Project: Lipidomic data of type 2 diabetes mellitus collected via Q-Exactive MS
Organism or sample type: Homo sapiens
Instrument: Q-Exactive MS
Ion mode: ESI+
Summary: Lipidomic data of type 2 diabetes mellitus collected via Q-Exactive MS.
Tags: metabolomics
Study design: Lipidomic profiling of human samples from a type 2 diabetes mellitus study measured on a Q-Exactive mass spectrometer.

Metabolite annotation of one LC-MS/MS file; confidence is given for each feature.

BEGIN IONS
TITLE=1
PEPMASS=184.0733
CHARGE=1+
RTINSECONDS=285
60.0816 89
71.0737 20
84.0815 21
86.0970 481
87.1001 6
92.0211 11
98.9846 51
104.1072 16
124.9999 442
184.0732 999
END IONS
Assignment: Composition C5H15NO4P+; not identified further. May be an in-source fragment. (p = 1.00).
Annotated peaks: 60.0816: C3H10N+; 84.0815: C5H10N+; 86.0970: C5H12N+; 98.9846: H4O4P+; 124.9999: C2H6O4P+; 184.0732: C5H15NO4P+ (precursor)

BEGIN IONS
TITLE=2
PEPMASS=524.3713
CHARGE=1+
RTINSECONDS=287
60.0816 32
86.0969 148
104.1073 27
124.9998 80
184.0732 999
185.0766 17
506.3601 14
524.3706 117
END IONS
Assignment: Lipid: LPC 18:0 (C26H54NO7P, [M+H]+).
Annotated peaks: 86.0969: C5H12N+; 124.9998: C2H6O4P+; 184.0732: C5H15NO4P+; 524.3706: C26H55NO7P+ (precursor)

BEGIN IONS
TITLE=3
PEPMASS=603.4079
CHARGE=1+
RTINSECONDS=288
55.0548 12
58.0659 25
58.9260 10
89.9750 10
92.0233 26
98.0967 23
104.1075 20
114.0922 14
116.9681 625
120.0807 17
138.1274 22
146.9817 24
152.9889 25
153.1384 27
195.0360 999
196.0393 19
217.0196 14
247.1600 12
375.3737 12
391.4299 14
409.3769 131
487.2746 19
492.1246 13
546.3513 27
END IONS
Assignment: No annotation.

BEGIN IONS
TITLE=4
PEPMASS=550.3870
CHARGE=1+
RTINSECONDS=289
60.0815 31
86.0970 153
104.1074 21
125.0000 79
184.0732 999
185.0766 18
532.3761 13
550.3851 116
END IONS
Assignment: Fragments are those of a lysophosphatidylcholine. Mass fits LPC 20:1, C28H56NO7P, as [M+H]+.
Annotated peaks: 86.0970: C5H12N+; 125.0000: C2H6O4P+; 184.0732: C5H15NO4P+; 550.3851: C28H57NO7P+ (precursor)

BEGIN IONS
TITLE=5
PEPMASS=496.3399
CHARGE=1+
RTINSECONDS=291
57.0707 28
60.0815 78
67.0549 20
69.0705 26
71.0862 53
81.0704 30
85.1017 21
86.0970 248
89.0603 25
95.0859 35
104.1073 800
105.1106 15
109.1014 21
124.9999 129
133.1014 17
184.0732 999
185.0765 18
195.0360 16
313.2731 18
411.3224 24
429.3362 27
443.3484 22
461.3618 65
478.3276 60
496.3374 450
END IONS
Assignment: Fragments are those of a lysophosphatidylcholine. Mass fits LPC 16:0, C24H50NO7P, as [M+H]+.
Annotated peaks: 60.0815: C3H10N+; 71.0862: C5H11+; 86.0970: C5H12N+; 104.1073: C5H14NO+; 124.9999: C2H6O4P+; 184.0732: C5H15NO4P+; 496.3374: C24H51NO7P+ (precursor)

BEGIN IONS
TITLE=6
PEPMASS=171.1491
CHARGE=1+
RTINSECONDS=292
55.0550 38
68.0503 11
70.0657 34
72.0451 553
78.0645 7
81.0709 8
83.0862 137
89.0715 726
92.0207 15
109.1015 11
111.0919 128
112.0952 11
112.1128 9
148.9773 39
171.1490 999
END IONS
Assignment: Likely formula C9H18N2O ([M+H]+, ion C9H19N2O+). (p = 0.92).
Chance of each structure for C9H18N2O [M+H]+: 3-Cyclohexyl-1,1-dimethylurea, CN(C)C(=O)NC1CCCCC1 (0.28); not listed (0.72)
Annotated peaks: 55.0550: C4H7+; 70.0657: C4H8N+; 72.0451: C3H6NO+; 83.0862: C6H11+; 89.0715: C3H9N2O+; 111.0919: C6H11N2+; 171.1490: C9H19N2O+ (precursor)

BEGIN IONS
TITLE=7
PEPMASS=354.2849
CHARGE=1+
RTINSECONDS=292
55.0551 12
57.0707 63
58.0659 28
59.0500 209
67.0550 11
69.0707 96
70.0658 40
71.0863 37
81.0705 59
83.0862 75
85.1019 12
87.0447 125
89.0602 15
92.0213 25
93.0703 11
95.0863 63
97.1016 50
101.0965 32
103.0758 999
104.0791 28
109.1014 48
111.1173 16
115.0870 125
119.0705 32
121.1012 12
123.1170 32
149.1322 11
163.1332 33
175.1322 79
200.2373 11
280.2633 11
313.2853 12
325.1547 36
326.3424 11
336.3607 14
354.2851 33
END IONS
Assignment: Likely formula C17H36O6 ([M+NH4]+, ion C17H40NO6+). Likely class: Organooxygen compounds. (p = 0.91).
Chance of each structure for C17H36O6 [M+NH4]+: CCCCOCCOCCOCOCCOCCOCCCC (0.40); not listed (0.60)
Annotated peaks: 57.0707: C4H9+; 59.0500: C3H7O+; 69.0707: C5H9+; 81.0705: C6H9+; 83.0862: C6H11+; 87.0447: C4H7O2+; 95.0863: C7H11+; 97.1016: C7H13+; 103.0758: C5H11O2+; 109.1014: C8H13+; 354.2851: C17H40NO6+ (precursor)

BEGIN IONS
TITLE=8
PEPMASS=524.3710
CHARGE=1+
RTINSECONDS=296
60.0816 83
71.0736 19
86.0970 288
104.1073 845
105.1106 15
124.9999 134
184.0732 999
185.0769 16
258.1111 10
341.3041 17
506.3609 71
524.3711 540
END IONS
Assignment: lysophosphatidylcholine; LPC 18:0; C26H54NO7P; [M+H]+.
Annotated peaks: 60.0816: C3H10N+; 86.0970: C5H12N+; 104.1073: C5H14NO+; 124.9999: C2H6O4P+; 184.0732: C5H15NO4P+; 506.3609: C26H53NO6P+; 524.3711: C26H55NO7P+ (precursor)

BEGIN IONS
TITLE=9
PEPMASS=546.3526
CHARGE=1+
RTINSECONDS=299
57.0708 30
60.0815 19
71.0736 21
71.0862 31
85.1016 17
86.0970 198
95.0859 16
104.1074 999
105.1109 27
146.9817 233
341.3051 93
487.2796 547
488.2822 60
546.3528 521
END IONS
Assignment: Composition C26H54NNaO7P+; not identified further. Likely class: Glycerophospholipids. (p = 1.00).
Annotated peaks: 86.0970: C5H12N+; 104.1074: C5H14NO+; 146.9817: C2H5NaO4P+; 341.3051: C21H41O3+; 487.2796: C23H45NaO7P+; 546.3528: C26H54NNaO7P+ (precursor)

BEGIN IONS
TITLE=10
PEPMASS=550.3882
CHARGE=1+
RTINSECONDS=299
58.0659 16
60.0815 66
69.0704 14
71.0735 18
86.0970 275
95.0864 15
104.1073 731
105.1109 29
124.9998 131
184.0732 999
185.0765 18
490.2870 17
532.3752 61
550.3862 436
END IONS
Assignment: Fragments are those of a lysophosphatidylcholine. Mass fits LPC 20:1, C28H56NO7P, as [M+H]+.
Annotated peaks: 60.0815: C3H10N+; 86.0970: C5H12N+; 104.1073: C5H14NO+; 124.9998: C2H6O4P+; 184.0732: C5H15NO4P+; 550.3862: C28H57NO7P+ (precursor)

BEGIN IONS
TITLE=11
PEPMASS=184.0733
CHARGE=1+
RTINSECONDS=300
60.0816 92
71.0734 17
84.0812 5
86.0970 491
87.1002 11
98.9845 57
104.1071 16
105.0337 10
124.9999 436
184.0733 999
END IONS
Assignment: Composition C5H15NO4P+; not identified further. May be an in-source fragment. (p = 1.00).
Annotated peaks: 60.0816: C3H10N+; 86.0970: C5H12N+; 98.9845: H4O4P+; 124.9999: C2H6O4P+; 184.0733: C5H15NO4P+ (precursor)

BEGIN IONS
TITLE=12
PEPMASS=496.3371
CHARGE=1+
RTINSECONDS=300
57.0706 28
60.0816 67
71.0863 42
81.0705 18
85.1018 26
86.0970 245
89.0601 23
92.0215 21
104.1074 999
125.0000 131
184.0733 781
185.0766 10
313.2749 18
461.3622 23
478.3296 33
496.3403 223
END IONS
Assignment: Composition C24H51NO7P+; not identified further. (p = 1.00).
Annotated peaks: 60.0816: C3H10N+; 71.0863: C5H11+; 86.0970: C5H12N+; 104.1074: C5H14NO+; 125.0000: C2H6O4P+; 184.0733: C5H15NO4P+; 496.3403: C24H51NO7P+ (precursor)

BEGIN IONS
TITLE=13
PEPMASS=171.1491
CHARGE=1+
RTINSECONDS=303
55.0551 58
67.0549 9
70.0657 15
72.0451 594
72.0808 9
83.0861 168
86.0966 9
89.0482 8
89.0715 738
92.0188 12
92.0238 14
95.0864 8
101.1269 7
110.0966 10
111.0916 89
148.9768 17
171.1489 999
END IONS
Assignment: Likely formula C9H18N2O ([M+H]+, ion C9H19N2O+). (p = 0.92).
Chance of each structure for C9H18N2O [M+H]+: 3-Cyclohexyl-1,1-dimethylurea, CN(C)C(=O)NC1CCCCC1 (0.28); not listed (0.72)
Annotated peaks: 55.0551: C4H7+; 72.0451: C3H6NO+; 83.0861: C6H11+; 89.0715: C3H9N2O+; 111.0916: C6H11N2+; 171.1489: C9H19N2O+ (precursor)

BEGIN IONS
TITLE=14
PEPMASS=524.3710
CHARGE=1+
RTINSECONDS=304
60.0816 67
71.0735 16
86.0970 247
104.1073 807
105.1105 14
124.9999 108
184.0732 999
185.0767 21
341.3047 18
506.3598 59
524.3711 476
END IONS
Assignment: Level 3: LPC 18:0 | C26H54NO7P | [M+H]+. Branching and the place of the chain on the backbone are not determined.
Annotated peaks: 60.0816: C3H10N+; 86.0970: C5H12N+; 104.1073: C5H14NO+; 124.9999: C2H6O4P+; 184.0732: C5H15NO4P+; 524.3711: C26H55NO7P+ (precursor)

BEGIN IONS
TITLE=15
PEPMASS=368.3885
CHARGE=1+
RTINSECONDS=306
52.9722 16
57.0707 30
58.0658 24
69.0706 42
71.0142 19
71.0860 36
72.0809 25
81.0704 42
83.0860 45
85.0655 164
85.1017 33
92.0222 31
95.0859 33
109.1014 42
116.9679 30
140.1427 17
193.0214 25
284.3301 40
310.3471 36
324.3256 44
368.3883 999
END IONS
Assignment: Composition C24H50NO+; not identified further. (p = 0.99).
Annotated peaks: 57.0707: C4H9+; 58.0658: C3H8N+; 69.0706: C5H9+; 71.0860: C5H11+; 72.0809: C4H10N+; 81.0704: C6H9+; 83.0860: C6H11+; 85.0655: C5H9O+; 85.1017: C6H13+; 95.0859: C7H11+; 109.1014: C8H13+; 310.3471: C21H44N+; 368.3883: C24H50NO+ (precursor)

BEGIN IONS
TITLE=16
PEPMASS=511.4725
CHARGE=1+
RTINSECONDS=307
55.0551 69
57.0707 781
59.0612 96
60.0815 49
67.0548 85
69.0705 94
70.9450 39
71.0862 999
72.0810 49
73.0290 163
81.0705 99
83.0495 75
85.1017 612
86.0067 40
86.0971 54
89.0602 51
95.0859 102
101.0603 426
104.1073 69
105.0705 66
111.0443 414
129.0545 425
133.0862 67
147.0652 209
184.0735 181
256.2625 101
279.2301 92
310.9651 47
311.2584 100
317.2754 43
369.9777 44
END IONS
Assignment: Composition C32H63O4+; not identified further. Likely class: Fatty Acyls. (p = 0.99).
Annotated peaks: 55.0551: C4H7+; 57.0707: C4H9+; 67.0548: C5H7+; 69.0705: C5H9+; 71.0862: C5H11+; 73.0290: C3H5O2+; 81.0705: C6H9+; 83.0495: C5H7O+; 85.1017: C6H13+; 95.0859: C7H11+; 101.0603: C5H9O2+; 105.0705: C8H9+; 111.0443: C6H7O2+; 129.0545: C6H9O3+; 147.0652: C6H11O4+; 311.2584: C19H35O3+

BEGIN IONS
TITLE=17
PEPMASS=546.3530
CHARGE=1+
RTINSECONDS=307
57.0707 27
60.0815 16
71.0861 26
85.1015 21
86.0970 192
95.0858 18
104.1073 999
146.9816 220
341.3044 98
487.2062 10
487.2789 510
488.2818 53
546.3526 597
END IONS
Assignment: Composition C26H54NNaO7P+; not identified further. Likely class: Glycerophospholipids. (p = 1.00).
Annotated peaks: 86.0970: C5H12N+; 104.1073: C5H14NO+; 146.9816: C2H5NaO4P+; 546.3526: C26H54NNaO7P+ (precursor)

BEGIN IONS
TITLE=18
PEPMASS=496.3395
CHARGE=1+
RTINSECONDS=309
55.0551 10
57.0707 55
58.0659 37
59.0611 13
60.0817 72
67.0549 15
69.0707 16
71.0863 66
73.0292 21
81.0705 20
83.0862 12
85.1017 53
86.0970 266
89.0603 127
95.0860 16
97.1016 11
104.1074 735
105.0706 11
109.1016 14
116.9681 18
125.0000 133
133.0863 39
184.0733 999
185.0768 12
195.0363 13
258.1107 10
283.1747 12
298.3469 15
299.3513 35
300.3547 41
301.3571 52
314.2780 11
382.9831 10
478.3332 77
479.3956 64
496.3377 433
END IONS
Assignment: lysophosphatidylcholine; LPC 16:0; C24H50NO7P; [M+H]+.
Annotated peaks: 57.0707: C4H9+; 60.0817: C3H10N+; 71.0863: C5H11+; 85.1017: C6H13+; 86.0970: C5H12N+; 104.1074: C5H14NO+; 125.0000: C2H6O4P+; 184.0733: C5H15NO4P+; 496.3377: C24H51NO7P+ (precursor)
